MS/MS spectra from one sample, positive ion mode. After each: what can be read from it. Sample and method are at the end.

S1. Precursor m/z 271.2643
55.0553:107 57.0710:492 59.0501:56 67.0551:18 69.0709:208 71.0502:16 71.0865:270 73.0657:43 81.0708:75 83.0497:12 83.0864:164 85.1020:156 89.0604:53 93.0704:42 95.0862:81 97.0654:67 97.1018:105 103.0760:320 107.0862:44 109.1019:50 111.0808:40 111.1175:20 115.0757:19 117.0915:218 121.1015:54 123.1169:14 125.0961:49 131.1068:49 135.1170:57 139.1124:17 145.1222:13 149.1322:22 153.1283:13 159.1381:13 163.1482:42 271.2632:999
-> C17H35O2+; most likely C17H34O2 as [M+H]+. No structure assigned. Class: Fatty Acyls. Elutes at 934 s.
Assigned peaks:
- m/z 55.0553 C4H7+
- m/z 57.0710 C4H9+
- m/z 59.0501 C3H7O+
- m/z 69.0709 C5H9+
- m/z 71.0865 C5H11+
- m/z 73.0657 C4H9O+
- m/z 81.0708 C6H9+
- m/z 83.0864 C6H11+
- m/z 85.1020 C6H13+
- m/z 93.0704 C7H9+
- m/z 95.0862 C7H11+
- m/z 97.0654 C6H9O+
- m/z 97.1018 C7H13+
- m/z 103.0760 C5H11O2+
- m/z 107.0862 C8H11+
- m/z 109.1019 C8H13+
- m/z 111.0808 C7H11O+
- m/z 117.0915 C6H13O2+
- m/z 121.1015 C9H13+
- m/z 125.0961 C8H13O+
- m/z 131.1068 C7H15O2+
- m/z 135.1170 C10H15+
- m/z 271.2632 C17H35O2+ precursor
Chance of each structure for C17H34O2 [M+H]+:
- Methyl hexadecanoate, CCCCCCCCCCCCCCCC(=O)OC: 0.38
- none of these: 0.62

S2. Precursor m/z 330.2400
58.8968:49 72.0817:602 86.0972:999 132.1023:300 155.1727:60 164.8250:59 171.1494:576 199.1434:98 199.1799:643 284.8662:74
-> C16H32N3O4+; most likely C16H31N3O4 as [M+H]+. No structure assigned. Elutes at 934 s.
Assigned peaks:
- m/z 72.0817 C4H10N+
- m/z 86.0972 C5H12N+
- m/z 132.1023 C6H14NO2+
- m/z 171.1494 C9H19N2O+

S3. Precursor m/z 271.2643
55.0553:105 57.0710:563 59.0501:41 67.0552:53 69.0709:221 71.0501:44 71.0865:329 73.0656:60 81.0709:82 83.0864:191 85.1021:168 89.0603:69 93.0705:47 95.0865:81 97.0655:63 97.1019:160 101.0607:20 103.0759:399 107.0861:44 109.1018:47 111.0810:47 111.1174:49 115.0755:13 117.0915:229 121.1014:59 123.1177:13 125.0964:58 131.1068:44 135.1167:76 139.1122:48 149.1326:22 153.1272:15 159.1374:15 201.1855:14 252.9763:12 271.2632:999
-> C17H35O2+; most likely C17H34O2 as [M+H]+. No structure assigned. Class: Fatty Acyls. Elutes at 935 s.
Assigned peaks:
- m/z 55.0553 C4H7+
- m/z 57.0710 C4H9+
- m/z 59.0501 C3H7O+
- m/z 67.0552 C5H7+
- m/z 69.0709 C5H9+
- m/z 71.0501 C4H7O+
- m/z 71.0865 C5H11+
- m/z 73.0656 C4H9O+
- m/z 81.0709 C6H9+
- m/z 83.0864 C6H11+
- m/z 85.1021 C6H13+
- m/z 93.0705 C7H9+
- m/z 95.0865 C7H11+
- m/z 97.0655 C6H9O+
- m/z 97.1019 C7H13+
- m/z 103.0759 C5H11O2+
- m/z 107.0861 C8H11+
- m/z 109.1018 C8H13+
- m/z 111.0810 C7H11O+
- m/z 111.1174 C8H15+
- m/z 117.0915 C6H13O2+
- m/z 121.1014 C9H13+
- m/z 125.0964 C8H13O+
- m/z 131.1068 C7H15O2+
- m/z 135.1167 C10H15+
- m/z 139.1122 C9H15O+
- m/z 271.2632 C17H35O2+ precursor
Chance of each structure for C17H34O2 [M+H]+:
- Methyl hexadecanoate, CCCCCCCCCCCCCCCC(=O)OC: 0.38
- none of these: 0.62

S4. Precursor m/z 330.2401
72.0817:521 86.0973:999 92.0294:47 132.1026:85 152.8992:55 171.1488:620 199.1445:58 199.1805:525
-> C16H32N3O4+; most likely C16H31N3O4 as [M+H]+. No structure assigned. Elutes at 935 s.
Assigned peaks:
- m/z 72.0817 C4H10N+
- m/z 86.0973 C5H12N+
- m/z 132.1026 C6H14NO2+
- m/z 199.1445 C10H19N2O2+

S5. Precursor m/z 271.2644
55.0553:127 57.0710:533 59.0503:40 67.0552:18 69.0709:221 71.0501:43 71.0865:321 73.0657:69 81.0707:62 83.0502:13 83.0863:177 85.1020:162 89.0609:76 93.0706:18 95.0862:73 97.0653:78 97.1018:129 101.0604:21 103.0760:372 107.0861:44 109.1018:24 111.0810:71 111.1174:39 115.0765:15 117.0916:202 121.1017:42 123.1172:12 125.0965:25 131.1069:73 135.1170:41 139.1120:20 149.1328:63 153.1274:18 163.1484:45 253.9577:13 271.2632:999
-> C17H35O2+; most likely C17H34O2 as [M+H]+. No structure assigned. Class: Fatty Acyls. Elutes at 937 s.
Assigned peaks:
- m/z 55.0553 C4H7+
- m/z 57.0710 C4H9+
- m/z 59.0503 C3H7O+
- m/z 69.0709 C5H9+
- m/z 71.0501 C4H7O+
- m/z 71.0865 C5H11+
- m/z 73.0657 C4H9O+
- m/z 81.0707 C6H9+
- m/z 83.0863 C6H11+
- m/z 85.1020 C6H13+
- m/z 95.0862 C7H11+
- m/z 97.0653 C6H9O+
- m/z 97.1018 C7H13+
- m/z 103.0760 C5H11O2+
- m/z 107.0861 C8H11+
- m/z 109.1018 C8H13+
- m/z 111.0810 C7H11O+
- m/z 111.1174 C8H15+
- m/z 117.0916 C6H13O2+
- m/z 121.1017 C9H13+
- m/z 125.0965 C8H13O+
- m/z 131.1069 C7H15O2+
- m/z 135.1170 C10H15+
- m/z 149.1328 C11H17+
- m/z 271.2632 C17H35O2+ precursor
Chance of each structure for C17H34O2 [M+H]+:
- Methyl hexadecanoate, CCCCCCCCCCCCCCCC(=O)OC: 0.38
- none of these: 0.62

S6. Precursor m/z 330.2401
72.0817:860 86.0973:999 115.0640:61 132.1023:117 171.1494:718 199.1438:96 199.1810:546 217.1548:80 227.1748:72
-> C16H32N3O4+; most likely C16H31N3O4 as [M+H]+. No structure assigned. Elutes at 937 s.
Assigned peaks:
- m/z 72.0817 C4H10N+
- m/z 86.0973 C5H12N+
- m/z 132.1023 C6H14NO2+
- m/z 171.1494 C9H19N2O+
- m/z 199.1810 C11H23N2O+

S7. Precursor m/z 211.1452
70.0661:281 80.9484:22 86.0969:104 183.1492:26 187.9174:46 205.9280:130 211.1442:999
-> C11H19N2O2+; most likely C11H18N2O2 as [M+H]+. No structure assigned. Class: Carboxylic acids and derivatives. Elutes at 937 s.
Assigned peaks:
- m/z 70.0661 C4H8N+
- m/z 86.0969 C5H12N+
- m/z 211.1442 C11H19N2O2+ precursor
Chance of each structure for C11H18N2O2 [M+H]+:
- Cyclo(proline-leucine), CC(C)CC1NC(=O)C2CCCN2C1=O: 0.47
- none of these: 0.53

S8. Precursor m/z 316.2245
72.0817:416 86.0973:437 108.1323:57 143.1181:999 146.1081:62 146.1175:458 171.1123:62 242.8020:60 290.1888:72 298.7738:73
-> C15H30N3O4+; most likely C15H29N3O4 as [M+H]+. No structure assigned. Elutes at 937 s.
Assigned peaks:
- m/z 72.0817 C4H10N+
- m/z 86.0973 C5H12N+
- m/z 143.1181 C7H15N2O+
- m/z 146.1175 C7H16NO2+

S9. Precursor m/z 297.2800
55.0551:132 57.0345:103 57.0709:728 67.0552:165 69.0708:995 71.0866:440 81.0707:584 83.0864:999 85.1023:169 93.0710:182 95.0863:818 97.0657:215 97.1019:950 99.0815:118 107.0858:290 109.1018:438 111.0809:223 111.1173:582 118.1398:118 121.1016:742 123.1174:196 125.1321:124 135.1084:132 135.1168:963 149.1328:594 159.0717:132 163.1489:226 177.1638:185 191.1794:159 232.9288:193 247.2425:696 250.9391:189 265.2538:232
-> The ion is C19H37O2+. Class: Fatty Acyls. Elutes at 938 s.
Assigned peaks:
- m/z 55.0551 C4H7+
- m/z 57.0345 C3H5O+
- m/z 57.0709 C4H9+
- m/z 67.0552 C5H7+
- m/z 69.0708 C5H9+
- m/z 71.0866 C5H11+
- m/z 81.0707 C6H9+
- m/z 83.0864 C6H11+
- m/z 85.1023 C6H13+
- m/z 93.0710 C7H9+
- m/z 95.0863 C7H11+
- m/z 97.0657 C6H9O+
- m/z 97.1019 C7H13+
- m/z 99.0815 C6H11O+
- m/z 107.0858 C8H11+
- m/z 109.1018 C8H13+
- m/z 111.0809 C7H11O+
- m/z 111.1173 C8H15+
- m/z 121.1016 C9H13+
- m/z 123.1174 C9H15+
- m/z 135.1168 C10H15+
- m/z 149.1328 C11H17+
- m/z 163.1489 C12H19+
- m/z 247.2425 C18H31+
- m/z 265.2538 C18H33O+

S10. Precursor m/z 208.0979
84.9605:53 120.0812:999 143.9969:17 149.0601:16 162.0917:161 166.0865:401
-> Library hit: N-acetylphenylalanine; C11H13NO3; [M+H]+; CC(=O)NC(Cc1ccccc1)C(=O)O. (Organic acids and derivatives > Carboxylic acids and derivatives). Elutes at 938 s.
Assigned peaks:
- m/z 120.0812 C8H10N+ phenylalanine immonium
- m/z 149.0601 C9H9O2+ (piece *C(Cc1ccccc1)C(=O)O)
- m/z 162.0917 C10H12NO+
- m/z 166.0865 C9H12NO2+

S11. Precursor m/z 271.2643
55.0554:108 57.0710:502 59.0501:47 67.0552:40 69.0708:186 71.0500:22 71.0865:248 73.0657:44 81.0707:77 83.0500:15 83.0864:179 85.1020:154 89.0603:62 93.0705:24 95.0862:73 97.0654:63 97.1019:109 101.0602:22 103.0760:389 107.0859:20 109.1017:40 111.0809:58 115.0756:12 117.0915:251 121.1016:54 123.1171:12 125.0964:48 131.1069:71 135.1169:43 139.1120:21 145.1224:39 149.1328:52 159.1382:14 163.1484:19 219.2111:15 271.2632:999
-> C17H35O2+; most likely C17H34O2 as [M+H]+. No structure assigned. Class: Fatty Acyls. Elutes at 940 s.
Assigned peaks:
- m/z 55.0554 C4H7+
- m/z 57.0710 C4H9+
- m/z 59.0501 C3H7O+
- m/z 67.0552 C5H7+
- m/z 69.0708 C5H9+
- m/z 71.0500 C4H7O+
- m/z 71.0865 C5H11+
- m/z 73.0657 C4H9O+
- m/z 81.0707 C6H9+
- m/z 83.0864 C6H11+
- m/z 85.1020 C6H13+
- m/z 93.0705 C7H9+
- m/z 95.0862 C7H11+
- m/z 97.0654 C6H9O+
- m/z 97.1019 C7H13+
- m/z 101.0602 C5H9O2+
- m/z 103.0760 C5H11O2+
- m/z 109.1017 C8H13+
- m/z 111.0809 C7H11O+
- m/z 117.0915 C6H13O2+
- m/z 121.1016 C9H13+
- m/z 125.0964 C8H13O+
- m/z 131.1069 C7H15O2+
- m/z 135.1169 C10H15+
- m/z 139.1120 C9H15O+
- m/z 145.1224 C8H17O2+
- m/z 149.1328 C11H17+
- m/z 271.2632 C17H35O2+ precursor
Chance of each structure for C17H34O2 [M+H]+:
- Methyl hexadecanoate, CCCCCCCCCCCCCCCC(=O)OC: 0.38
- none of these: 0.62

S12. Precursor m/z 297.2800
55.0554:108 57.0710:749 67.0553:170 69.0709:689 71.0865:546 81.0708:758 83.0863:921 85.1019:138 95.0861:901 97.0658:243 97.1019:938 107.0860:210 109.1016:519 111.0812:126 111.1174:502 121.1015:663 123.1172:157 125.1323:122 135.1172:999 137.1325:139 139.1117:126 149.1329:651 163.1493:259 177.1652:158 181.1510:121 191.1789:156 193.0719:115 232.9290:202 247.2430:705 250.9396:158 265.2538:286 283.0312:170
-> The ion is C19H37O2+. Class: Fatty Acyls. Elutes at 940 s.
Assigned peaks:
- m/z 55.0554 C4H7+
- m/z 57.0710 C4H9+
- m/z 67.0553 C5H7+
- m/z 69.0709 C5H9+
- m/z 71.0865 C5H11+
- m/z 81.0708 C6H9+
- m/z 83.0863 C6H11+
- m/z 85.1019 C6H13+
- m/z 95.0861 C7H11+
- m/z 97.0658 C6H9O+
- m/z 97.1019 C7H13+
- m/z 107.0860 C8H11+
- m/z 109.1016 C8H13+
- m/z 111.0812 C7H11O+
- m/z 111.1174 C8H15+
- m/z 121.1015 C9H13+
- m/z 123.1172 C9H15+
- m/z 125.1323 C9H17+
- m/z 135.1172 C10H15+
- m/z 137.1325 C10H17+
- m/z 139.1117 C9H15O+
- m/z 149.1329 C11H17+
- m/z 163.1493 C12H19+
- m/z 247.2430 C18H31+
- m/z 265.2538 C18H33O+

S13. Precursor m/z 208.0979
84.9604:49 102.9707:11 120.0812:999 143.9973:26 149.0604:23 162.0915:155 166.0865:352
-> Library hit: N-acetylphenylalanine; C11H13NO3; [M+H]+; CC(=O)NC(Cc1ccccc1)C(=O)O. Stereochemistry is not determined. Class: Organic acids and derivatives > Carboxylic acids and derivatives. Elutes at 940 s.
Assigned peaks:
- m/z 120.0812 C8H10N+ phenylalanine immonium
- m/z 149.0604 C9H9O2+ (piece *C(Cc1ccccc1)C(=O)O)
- m/z 162.0915 C10H12NO+
- m/z 166.0865 C9H12NO2+

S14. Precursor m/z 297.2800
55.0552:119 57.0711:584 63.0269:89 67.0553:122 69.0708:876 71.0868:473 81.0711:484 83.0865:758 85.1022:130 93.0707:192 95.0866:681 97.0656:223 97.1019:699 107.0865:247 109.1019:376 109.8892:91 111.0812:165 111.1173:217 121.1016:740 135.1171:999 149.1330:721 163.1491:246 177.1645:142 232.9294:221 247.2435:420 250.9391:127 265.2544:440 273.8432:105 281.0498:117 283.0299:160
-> The ion is C19H37O2+. Class: Fatty Acyls. Elutes at 941 s.
Assigned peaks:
- m/z 55.0552 C4H7+
- m/z 57.0711 C4H9+
- m/z 67.0553 C5H7+
- m/z 69.0708 C5H9+
- m/z 71.0868 C5H11+
- m/z 81.0711 C6H9+
- m/z 83.0865 C6H11+
- m/z 85.1022 C6H13+
- m/z 93.0707 C7H9+
- m/z 95.0866 C7H11+
- m/z 97.0656 C6H9O+
- m/z 97.1019 C7H13+
- m/z 107.0865 C8H11+
- m/z 109.1019 C8H13+
- m/z 111.0812 C7H11O+
- m/z 111.1173 C8H15+
- m/z 121.1016 C9H13+
- m/z 135.1171 C10H15+
- m/z 149.1330 C11H17+
- m/z 163.1491 C12H19+
- m/z 247.2435 C18H31+
- m/z 265.2544 C18H33O+

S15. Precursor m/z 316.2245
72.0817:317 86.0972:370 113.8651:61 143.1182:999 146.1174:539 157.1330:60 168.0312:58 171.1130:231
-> C15H30N3O4+; most likely C15H29N3O4 as [M+H]+. No structure assigned. Elutes at 942 s.
Assigned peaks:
- m/z 72.0817 C4H10N+
- m/z 86.0972 C5H12N+
- m/z 143.1182 C7H15N2O+
- m/z 146.1174 C7H16NO2+
- m/z 171.1130 C8H15N2O2+

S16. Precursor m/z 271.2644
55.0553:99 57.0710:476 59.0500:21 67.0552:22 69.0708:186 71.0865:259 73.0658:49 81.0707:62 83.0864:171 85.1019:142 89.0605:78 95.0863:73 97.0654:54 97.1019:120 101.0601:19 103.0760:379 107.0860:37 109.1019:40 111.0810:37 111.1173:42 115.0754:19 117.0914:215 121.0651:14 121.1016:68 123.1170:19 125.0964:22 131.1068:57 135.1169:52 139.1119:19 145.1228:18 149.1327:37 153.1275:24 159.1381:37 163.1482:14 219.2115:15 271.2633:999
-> C17H35O2+; most likely C17H34O2 as [M+H]+. No structure assigned. Class: Fatty Acyls. Elutes at 943 s.
Assigned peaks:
- m/z 55.0553 C4H7+
- m/z 57.0710 C4H9+
- m/z 59.0500 C3H7O+
- m/z 67.0552 C5H7+
- m/z 69.0708 C5H9+
- m/z 71.0865 C5H11+
- m/z 73.0658 C4H9O+
- m/z 81.0707 C6H9+
- m/z 83.0864 C6H11+
- m/z 85.1019 C6H13+
- m/z 95.0863 C7H11+
- m/z 97.0654 C6H9O+
- m/z 97.1019 C7H13+
- m/z 103.0760 C5H11O2+
- m/z 107.0860 C8H11+
- m/z 109.1019 C8H13+
- m/z 111.0810 C7H11O+
- m/z 111.1173 C8H15+
- m/z 117.0914 C6H13O2+
- m/z 121.1016 C9H13+
- m/z 125.0964 C8H13O+
- m/z 131.1068 C7H15O2+
- m/z 135.1169 C10H15+
- m/z 139.1119 C9H15O+
- m/z 149.1327 C11H17+
- m/z 159.1381 C9H19O2+
- m/z 271.2633 C17H35O2+ precursor
Chance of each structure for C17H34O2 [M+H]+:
- Methyl hexadecanoate, CCCCCCCCCCCCCCCC(=O)OC: 0.38
- none of these: 0.62

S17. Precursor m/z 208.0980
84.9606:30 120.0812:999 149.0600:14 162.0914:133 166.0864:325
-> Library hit: N-acetylphenylalanine; C11H13NO3; [M+H]+; CC(=O)NC(Cc1ccccc1)C(=O)O. Regioisomers cannot be ruled out by MS2. Class: Organic acids and derivatives / Carboxylic acids and derivatives. Elutes at 943 s.
Assigned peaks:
- m/z 120.0812 C8H10N+ phenylalanine immonium
- m/z 149.0600 C9H9O2+ (piece *C(Cc1ccccc1)C(=O)O)
- m/z 162.0914 C10H12NO+
- m/z 166.0864 C9H12NO2+

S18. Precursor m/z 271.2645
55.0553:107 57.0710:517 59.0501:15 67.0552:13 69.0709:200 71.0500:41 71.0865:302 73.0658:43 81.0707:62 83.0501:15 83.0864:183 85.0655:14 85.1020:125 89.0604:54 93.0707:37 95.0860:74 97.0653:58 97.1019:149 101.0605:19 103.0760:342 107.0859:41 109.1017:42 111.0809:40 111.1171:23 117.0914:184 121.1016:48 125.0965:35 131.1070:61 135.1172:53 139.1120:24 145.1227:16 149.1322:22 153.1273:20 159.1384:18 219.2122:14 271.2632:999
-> C17H35O2+; most likely C17H34O2 as [M+H]+. No structure assigned. Class: Fatty Acyls. Elutes at 944 s.
Assigned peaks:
- m/z 55.0553 C4H7+
- m/z 57.0710 C4H9+
- m/z 69.0709 C5H9+
- m/z 71.0500 C4H7O+
- m/z 71.0865 C5H11+
- m/z 73.0658 C4H9O+
- m/z 81.0707 C6H9+
- m/z 83.0864 C6H11+
- m/z 85.1020 C6H13+
- m/z 93.0707 C7H9+
- m/z 95.0860 C7H11+
- m/z 97.0653 C6H9O+
- m/z 97.1019 C7H13+
- m/z 103.0760 C5H11O2+
- m/z 107.0859 C8H11+
- m/z 109.1017 C8H13+
- m/z 111.0809 C7H11O+
- m/z 111.1171 C8H15+
- m/z 117.0914 C6H13O2+
- m/z 121.1016 C9H13+
- m/z 125.0965 C8H13O+
- m/z 131.1070 C7H15O2+
- m/z 135.1172 C10H15+
- m/z 139.1120 C9H15O+
- m/z 271.2632 C17H35O2+ precursor
Chance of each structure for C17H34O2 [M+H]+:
- Methyl hexadecanoate, CCCCCCCCCCCCCCCC(=O)OC: 0.38
- none of these: 0.62

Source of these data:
Organism or sample type: Streptomyces coelicolor
Mass spectrometer: Diones UltiMate 3000
Preparation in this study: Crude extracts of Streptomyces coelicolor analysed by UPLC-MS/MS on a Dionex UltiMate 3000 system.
Data set: Streptomyces data August 2019
Accession: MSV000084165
